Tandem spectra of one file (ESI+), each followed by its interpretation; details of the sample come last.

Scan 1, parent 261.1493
139.0756 13
149.0598 6 C9H9O2+
173.0961 7 C12H13O+ (C4H8O2 lost)
187.1119 10 C13H15O+ (C3H6O2 lost)
201.1275 22 C14H17O+ (C2H4O2 lost)
205.0861 10 C12H13O3+ (C4H8 lost)
215.1432 86 C15H19O+ (CH2O2 lost)
219.1016 5 C13H15O3+ (C3H6 lost)
243.1382 100 C16H19O2+ (H2O lost)
261.1487 68 C16H21O3+ precursor
Interpretation: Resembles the [M+H-H2O]+ spectrum of parthenolide (C=C1C(=O)OC2C1CCC(C)=CCCC1(C)OC21, m/z 231.1380); the precursor differs by +CH2O. Ion formula C16H21O3+. The formula is firmer than the structure. RT 9.8 min.

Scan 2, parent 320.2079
97.0649 22 C6H9O+
99.0441 18 C5H7O2+
99.0806 10 C6H11O+
101.0599 19 C5H9O2+
111.0807 12 C7H11O+
113.0598 100 C6H9O2+
115.0755 9 C6H11O2+
123.0804 13 C8H11O+
127.0752 20 C7H11O2+
139.0757 10 C8H11O2+
Interpretation: Ion C15H30NO6+, likely [M+NH4]+ of C15H26O6; structure open. Confidence 0.94. RT 4.3 min.
Structure candidates for C15H26O6 [M+NH4]+, most likely first: CC1(C)OCC(C2OC(C)(C)OC2C2COC(C)(C)O2)O1 (0.21) | not listed (0.79)

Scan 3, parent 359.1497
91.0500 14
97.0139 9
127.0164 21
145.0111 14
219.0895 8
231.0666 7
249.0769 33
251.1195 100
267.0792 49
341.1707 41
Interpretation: Unknown. RT 5.4 min.

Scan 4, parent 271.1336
121.0285 12 C7H5O2+
149.0599 83 C9H9O2+
215.1428 1
229.1594 1
242.2482 2
243.1019 5 C15H15O3+ (C2H4 lost)
243.1737 2
253.1591 2
254.1127 1
271.1331 100 C17H19O3+ precursor
Interpretation: Ion formula C17H19O3+; adduct and structure open. Confidence 0.99. RT 11.3 min.

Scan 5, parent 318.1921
97.0650 46 C6H9O+
99.0442 100 C5H7O2+
101.0599 15 C5H9O2+
113.0597 17 C6H9O2+
115.0755 35 C6H11O2+
123.0807 10 C8H11O+
157.0860 54 C8H13O3+
169.0859 7 C9H13O3+
299.1862 10
300.1917 9
Interpretation: Ion C15H28NO6+, likely [M+NH4]+ of C15H24O6; structure open. Confidence 0.92. RT 5.8 min.

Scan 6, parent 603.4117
121.0648 45 C8H9O+
133.0860 100 C6H13O3+
147.0805 27 C10H11O+
149.0961 9
165.0910 34 C10H13O2+
177.1120 16 C8H17O4+
209.1172 9 C12H17O3+
233.1899 71 C16H25O+
259.2064 5
277.2164 85 C18H29O2+
Interpretation: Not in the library, but it fragments like Nonoxynol-9 (CCCCCCCCCc1ccc(OCCOCCOCCOCCOCCOCCOCCOCCOCCO)cc1) offset by -14.0157 = -CH2. Ion C32H59O10+, neutral C32H58O10. Suggests one CH2 fewer (demethylated form or lower homolog). The formula is firmer than the structure. RT 13.6 min.

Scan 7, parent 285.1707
137.0598 20 C8H9O2+
151.0756 25 C9H11O2+
151.1483 25 C11H19+
165.0911 21 C10H13O2+
183.0653 23 C9H11O4+
197.0810 22 C10H13O4+ (C5H12O lost)
221.1537 19 C14H21O2+ (CH2O2 + H2O lost)
239.1644 100 C14H23O3+ (CH2O2 lost)
267.1592 47 C15H23O4+ (H2O lost)
285.1696 74 C15H25O5+ precursor
Interpretation: Ion formula C15H25O5+; adduct and structure open. Confidence 1.00. RT 2.8 min.

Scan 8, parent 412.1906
105.0704 1
135.0805 6 C9H11O+
165.0890 1
209.1172 25 C12H17O3+
227.0834 100 C12H16ClO2+
394.1914 1
Interpretation: CC(C)(c1ccc(OCC(O)CO)cc1)c1ccc(OCC(O)CCl)cc1 or a close isomer (C21H27ClO5, [M+NH4]+). Confidence 0.95. RT 6.9 min.
Structure candidates for C21H27ClO5 [M+NH4]+, most likely first: CC(C)(c1ccc(OCC(O)CO)cc1)c1ccc(OCC(O)CCl)cc1 (0.40) | not listed (0.60)

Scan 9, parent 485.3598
102.0916 22 C5H12NO+
123.1170 1 C9H15+
128.1073 1 C7H14NO+
181.0838 1
184.1697 3 C11H22NO+
195.0992 1
302.1967 11 C15H28NO5+
353.1939 1
411.2368 1
485.3587 100 C26H49N2O6+ precursor
Interpretation: Ion C26H49N2O6+, likely [M+H]+ of C26H48N2O6; structure open. Confidence 0.95. RT 5.5 min.
Structure candidates for C26H48N2O6 [M+H]+, most likely first: CC1(C)CC(OC(=O)CCC(=O)OC2CC(C)(C)N(CCO)C(C)(C)C2)CC(C)(C)N1CCO (0.49) | CCON1C(C)(C)CC(OC(=O)CCC(=O)OC2CC(C)(C)N(OCC)C(C)(C)C2)CC1(C)C (0.08) | not listed (0.43)

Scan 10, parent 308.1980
102.0915 4 C5H12NO+
123.0554 1
207.1128 56 C11H15N2O2+
224.1394 36 C11H18N3O2+ (C5H8O lost)
225.1236 2
290.1872 4 C16H24N3O2+ (H2O lost)
291.1707 3 C16H23N2O3+ (NH3 lost)
308.1973 100 C16H26N3O3+ precursor
Interpretation: Ion formula C16H26N3O3+; adduct and structure open. Confidence 1.00. RT 10.1 min.

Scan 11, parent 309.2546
109.1014 1
123.1171 1
210.1855 4 C13H24NO+ (C5H9NO lost)
222.1854 31 C14H24NO+ (C4H9NO lost)
253.1439 1
274.2168 1 C18H28NO+ (H2O + NH3 lost)
291.2462 1
292.2275 24 C18H30NO2+ (NH3 lost)
309.2543 100 C18H33N2O2+ precursor
Interpretation: Ion formula C18H33N2O2+; adduct and structure open. Confidence 0.99. RT 11.8 min.

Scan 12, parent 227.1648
95.0856 100 C7H11+
100.1122 75
107.0855 48 C8H11+
109.1012 95 C8H13+
121.1013 46 C9H13+
123.0803 51 C8H11O+
135.0803 90
135.1167 50 C10H15+ (C3H8O3 lost)
168.1574 43
199.1115 52
Interpretation: Ion C13H23O3+, likely [M+H]+ of C13H22O3; structure open. Confidence 0.91. RT 10.4 min.

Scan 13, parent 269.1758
95.0858 24 C7H11+
109.1014 43 C8H13+
123.1170 32 C9H15+
153.0912 26 C9H13O2+
163.1483 39 C12H19+
165.1639 75 C12H21+
209.1537 100 C13H21O2+ (C2H4O2 lost)
233.1539 26 C15H21O2+ (2 H2O lost)
251.1643 34 C15H23O3+ (H2O lost)
269.1747 64 C15H25O4+ precursor
Interpretation: Ion formula C15H25O4+; adduct and structure open. Confidence 0.99. RT 2.7 min.

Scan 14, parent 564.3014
101.0599 100 C5H9O2+
111.0443 8 C6H7O2+
115.0756 47 C6H11O2+
129.0548 6 C6H9O3+
183.1016 12 C10H15O3+
187.0965 11 C9H15O4+
241.1437 12 C13H21O4+
287.1494 48 C14H23O6+
301.1650 87 C15H25O6+
487.2534 6 C24H39O10+ (C2H7NO2 lost)
Interpretation: Ion C26H46NO12+, likely [M+NH4]+ of C26H42O12; structure open. Confidence 0.95. RT 7.9 min.

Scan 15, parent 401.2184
101.0600 18 C5H9O2+
111.0443 55 C6H7O2+
129.0548 59 C6H9O3+
147.0654 10 C6H11O4+
183.1016 39 C10H15O3+
201.1122 100 C10H17O4+
255.1592 9 C14H23O4+
311.1492 2
329.1598 2
401.2184 4 C20H33O8+ precursor
Interpretation: Ion formula C20H33O8+; adduct and structure open. Confidence 1.00. RT 7.1 min.

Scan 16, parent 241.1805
107.0856 11 C8H11+
109.1012 8 C8H13+
111.0805 9 C7H11O+
121.1012 12 C9H13+
139.0753 14 C8H11O2+
151.1480 10 C11H19+ (C3H6O3 lost)
153.0910 14 C9H13O2+ (C5H12O lost)
163.1481 10 C12H19+ (C2H6O3 lost)
223.1690 13 C14H23O2+ (H2O lost)
241.1795 100 C14H25O3+ precursor
Interpretation: Ion formula C14H25O3+; adduct and structure open. Confidence 1.00. RT 8.7 min.

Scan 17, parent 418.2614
111.0441 7 C6H7O2+
129.0546 10 C6H9O3+
135.0804 26 C9H11O+
161.0959 6 C11H13O+
173.0957 8 C12H13O+
183.1013 7 C10H15O3+
191.1065 100 C12H15O2+
201.1119 30 C10H17O4+
209.1170 69 C12H17O3+
251.1638 6 C15H23O3+
Interpretation: Ion C24H36NO5+, likely [M+NH4]+ of C24H32O5; structure open. Confidence 0.96. RT 10.5 min.
Structure candidates for C24H32O5 [M+NH4]+, most likely first: CC(C)OCC(O)COc1ccc(C(C)(C)c2ccc(OCC3CO3)cc2)cc1 (in silico) (0.17) | CCCOCC(O)COc1ccc(C(C)(C)c2ccc(OCC3CO3)cc2)cc1 (0.15) | not listed (0.68)

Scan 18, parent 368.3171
95.0857 20 C7H11+
109.1013 34 C8H13+
123.1170 36 C9H15+
287.2736 25 C21H35+ (CH7NO3 lost)
295.2633 27 C19H35O2+ (C3H7NO lost)
305.2843 39 C21H37O+ (CH5NO2 lost)
315.2687 37 C22H35O+ (2 H2O + NH3 lost)
333.2792 100 C22H37O2+ (H2O + NH3 lost)
351.2897 42 C22H39O3+ (NH3 lost)
368.3155 17 C22H42NO3+ precursor
Interpretation: Ion C22H42NO3+, likely [M+NH4]+ of C22H38O3; structure open. Confidence 0.85. RT 11.7 min.

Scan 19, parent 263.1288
113.0599 6 C6H9O2+
121.0285 9 C7H5O2+
132.1384 6
149.0598 100 C9H9O2+
189.0911 25 C12H13O2+ (C3H6O2 lost)
189.1276 10 C13H17O+ (C2H2O3 lost)
217.1223 10 C14H17O2+ (CH2O2 lost)
235.1328 7 C14H19O3+ (CO lost)
245.1536 7
263.1278 9 C15H19O4+ precursor
Interpretation: Ion formula C15H19O4+; adduct and structure open. Confidence 1.00. RT 7.0 min.

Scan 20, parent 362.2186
91.0543 52 C7H7+
92.0577 31
97.0649 66 C6H9O+
99.0442 100 C5H7O2+
101.0600 26 C5H9O2+
111.0805 30 C7H11O+
113.0598 88 C6H9O2+
115.0755 35 C6H11O2+
123.0806 34 C8H11O+
157.0863 20 C8H13O3+
Interpretation: Ion C17H32NO7+, likely [M+NH4]+ of C17H28O7; structure open. Confidence 0.72. RT 5.5 min.
Structure candidates for C17H28O7 [M+NH4]+, most likely first: C=C(C)C(O)(C1COC(C)(C)O1)C(OC(C)=O)C1COC(C)(C)O1 (0.06) | Monic acid A, CC(=CC(=O)O)CC1OCC(CC2OC2C(C)C(C)O)C(O)C1O (0.05) | not listed (0.89)

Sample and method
Source: Homo sapiens
Mass spectrometer: LTQ Orbitrap Velos
Preparation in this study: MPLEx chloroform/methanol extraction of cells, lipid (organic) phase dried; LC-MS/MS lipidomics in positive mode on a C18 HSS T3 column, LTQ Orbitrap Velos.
Time: 0 h
Material: primary lung fibroblasts
Method: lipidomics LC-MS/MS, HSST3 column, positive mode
Treatment: icMERS-CoV infection
Project: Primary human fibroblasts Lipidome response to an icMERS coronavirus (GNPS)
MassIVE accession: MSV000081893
